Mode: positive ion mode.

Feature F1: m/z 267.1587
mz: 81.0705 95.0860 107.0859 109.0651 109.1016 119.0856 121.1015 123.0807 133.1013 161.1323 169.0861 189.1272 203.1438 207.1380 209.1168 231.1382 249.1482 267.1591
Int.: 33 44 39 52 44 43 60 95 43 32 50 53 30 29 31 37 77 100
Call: Assigned ions: 189.1272 C13H17O+, 169.0861 C9H13O3+, 109.0651 C7H9O+. The ion is C15H23O4+. tR 13.7 min.
Candidates, with the chance of each: CC1=COC2OC3(C)CCC4C(C)CCC1C24OO3 as [M+H]+: 7% | Dihydroartemisinin, CC1CCC2C(C)C(O)OC3OC4(C)CCC1C32OO4 as [M+H-H2O]+: 5% | not listed: 88%

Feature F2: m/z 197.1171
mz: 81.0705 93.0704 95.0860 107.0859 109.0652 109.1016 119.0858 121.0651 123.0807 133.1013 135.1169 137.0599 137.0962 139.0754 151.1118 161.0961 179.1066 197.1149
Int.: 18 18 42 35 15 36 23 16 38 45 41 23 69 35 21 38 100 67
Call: The precursor loses H2O (water) to 179.1066. Level 3: C11H16O3 | [M+H]+ | Loliolide or isomer | CC1(C)CC(O)CC2(C)OC(=O)C=C12. (Organoheterocyclic compounds > Benzofurans). tR 13.6 min.

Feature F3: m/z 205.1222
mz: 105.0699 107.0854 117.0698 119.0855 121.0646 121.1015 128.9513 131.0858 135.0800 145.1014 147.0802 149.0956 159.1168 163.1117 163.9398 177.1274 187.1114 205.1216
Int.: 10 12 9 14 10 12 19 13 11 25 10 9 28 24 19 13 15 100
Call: Main product ions: 187.1114 C13H15O+, 163.1117 C11H15O+, 159.1168 C12H15+, 119.0855 C9H11+. The ion is C13H17O2+. tR 13.7 min.

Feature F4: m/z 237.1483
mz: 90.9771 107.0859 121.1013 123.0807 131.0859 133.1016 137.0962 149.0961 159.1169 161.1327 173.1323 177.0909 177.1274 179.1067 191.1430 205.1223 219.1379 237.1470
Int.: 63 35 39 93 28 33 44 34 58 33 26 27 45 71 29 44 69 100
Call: Fragments: 219.1379 C14H19O2+, 179.1067 C11H15O2+, 177.1274 C12H17O+, 159.1169 C12H15+. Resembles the [M+H-H2O]+ spectrum of Walleminone (C=C1CC(O)C(O)C(C)C(=O)CC2C1CC2(C)C, m/z 235.1693); the precursor differs by +O -CH2. That gives C14H21O3+. The scaffold is a hypothesis. tR 13.6 min.

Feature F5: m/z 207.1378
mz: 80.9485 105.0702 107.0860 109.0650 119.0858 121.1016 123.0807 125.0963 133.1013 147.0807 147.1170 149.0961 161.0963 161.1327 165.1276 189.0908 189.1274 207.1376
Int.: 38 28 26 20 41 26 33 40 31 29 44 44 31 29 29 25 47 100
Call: Peaks explained: 189.1274 C13H17O+, 149.0961 C10H13O+, 147.1170 C11H15+, 119.0858 C9H11+. The ion is C13H19O2+. tR 13.6 min.

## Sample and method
Source given for the study: environmental samples
Instrument: Q Exactive
Extract: PPL solid-phase extraction
Material: seawater dissolved organic matter
Study: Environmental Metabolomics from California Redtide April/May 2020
